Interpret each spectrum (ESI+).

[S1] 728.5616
97.1026	96
109.1021	83	C8H13+
123.1145	101
124.0151	83	C2H7NO3P+
135.1170	99	C10H15+
149.1335	130
163.1438	78
184.0740	999
265.2587	95
294.3163	145	C20H40N+
306.2808	104	C20H36NO+
307.3035	268
337.2751	952
338.2778	303
339.2892	583	C21H39O3+
340.2880	76
341.3094	95
390.2837	107
392.2947	365
587.5413	109	C39H71O3+
589.5564	351	C39H73O3+
591.5563	100
Call: Ion formula C41H79NO7P+; adduct and structure open. Class: Glycerophospholipids. Confidence 0.98. Elutes at 2.8 min.

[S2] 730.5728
95.0804	73
97.1303	83
109.1050	118
124.9992	96	C2H6O4P+
136.1189	97
155.0661	89
184.0728	706	C5H15NO4P+
185.0782	72
265.2479	81
294.3185	129
307.3089	146
308.2917	82	C20H38NO+
337.2711	268	C21H37O3+
338.2755	91
339.2886	999	C21H39O3+
340.2917	302
392.2884	196	C20H43NO4P+
502.3897	83
554.6465	94
590.5450	76
591.5693	175	C39H75O3+
643.8438	83
Call: Ion formula C41H81NO7P+; adduct and structure open. Confidence 1.00. Elutes at 3.6 min.

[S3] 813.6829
119.0881	52
125.0057	33
184.0733	999	C5H15NO4P+
185.0730	60
203.1763	44	C10H23N2O2+
207.9955	223
219.0860	37
239.2295	41
267.2733	36
376.2853	48	C23H38NO3+
446.2702	32
627.5383	113
629.5489	47
Call: sphingomyelin; SM 42:2;O2; C47H93N2O6P; [M+H]+. Elutes at 19.7 min.

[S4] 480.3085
93.0695	178	C7H9+
105.0716	92
107.0880	92
109.1021	190	C8H13+
111.0822	101
121.1010	171	C9H13+
133.1001	94	C10H13+
135.1170	94	C10H15+
153.1254	109
172.0179	98
177.1180	116
216.0631	137
243.9068	95
265.2518	242	C18H33O+
304.8842	117
308.0891	100
310.3059	254
337.2737	94	C21H37O3+
339.2890	999	C21H39O3+
339.4103	98
340.2973	330
450.1796	97
Call: [M+H]+ of LPE 18:1, C23H46NO7P (rule-based lipid annotation). Elutes at 2.3 min.

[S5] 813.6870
59.0262	93
120.0799	86	C8H10N+
133.0657	111	C9H9O+
184.0729	999	C5H15NO4P+
184.1059	97
185.0732	95
186.1321	86
188.1001	88
212.1454	85
280.1738	84
317.3510	93
366.8825	104
551.5515	108	C35H71N2O2+
564.5488	88
566.6240	96	C38H80NO+
610.4108	88
631.5912	93
644.0079	84
658.7165	93	C46H92N+
659.1094	82
738.3161	97
746.4888	136
Call: sphingomyelin; SM 42:2;O2; C47H93N2O6P; [M+H]+. Elutes at 14.1 min.

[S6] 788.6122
155.0135	35
184.0733	999	C5H15NO4P+
185.0772	65
265.2491	31
352.2856	36
603.5327	32
605.5466	305	C39H73O4+
606.5494	107
788.6122	65	C44H87NO8P+ precursor
Call: PC 36:1, C44H86NO8P, [M+H]+; phosphatidylcholine by its class-specific fragments. Elutes at 7.7 min.

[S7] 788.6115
83.0258	42
97.1008	50	C7H13+
107.0899	53
184.0734	999	C5H15NO4P+
185.0780	130
212.0989	47
217.1951	44	C16H25+
265.2583	48
267.2766	48
271.1478	44	C21H19+
339.2950	66
341.3180	44	C25H41+
354.3120	43
367.6822	50
392.8189	54
438.2690	45
524.3481	46
603.5333	78	C39H71O4+
605.5493	304	C39H73O4+
605.6286	75
606.5485	88
788.6020	44
Call: Lipid: PC 36:1 (C44H86NO8P, [M+H]+). Elutes at 10.1 min.

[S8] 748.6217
88.0386	39
109.1000	46	C8H13+
124.9992	39
181.1192	42
184.0723	999	C5H15NO4P+
185.0767	57
186.0721	39
193.0173	41
211.9459	42
321.9964	38
392.2919	39
412.4779	39
436.7106	41
451.7503	39
461.2165	41
540.7750	46
591.5648	40
605.5547	124
605.6718	40
606.5473	126
692.7239	39
748.6241	49	C42H87NO7P+ precursor
Call: Level 3: PC O-34:0 | C42H86NO7P | [M+H]+. Elutes at 11.5 min.

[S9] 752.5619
95.0859	120	C7H11+
123.1180	119
159.1178	111
161.0947	109	C11H13O+
184.0748	999	C12H10NO+
185.0751	287
203.1781	116	C15H23+
269.2205	121
307.3044	122
330.2784	105	C22H36NO+
337.2772	147
339.2878	110	C21H39O3+
361.2732	757	C23H37O3+
362.2775	215
363.2900	366	C23H39O3+
389.3093	183
392.2987	341
607.5609	158
612.5442	111	C37H75NO3P+
613.5519	172	C41H73O3+
614.5563	144
752.5638	117	C43H79NO7P+ precursor
Call: Ion formula C43H79NO7P+; adduct and structure open. Class: Glycerophospholipids. Confidence 0.99. Elutes at 2.8 min.

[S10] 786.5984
143.1746	35
184.0743	999
185.0766	131
197.1120	32
267.2791	43
352.2878	56
443.2270	31
530.0445	32
603.5350	82	C39H71O4+
604.5278	31
604.6251	31
605.5540	130
622.0322	53
630.0270	32
739.4079	31
786.5931	58	C44H85NO8P+ precursor
Call: Level 3: PC 36:2 | C44H84NO8P | [M+H]+. Elutes at 6.2 min.

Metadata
Instrument: maXis
Sample: run type: blank; method: aqueous extract, maXis
Data set: Human dataset
Keywords: Human, Gastrointestinal tract
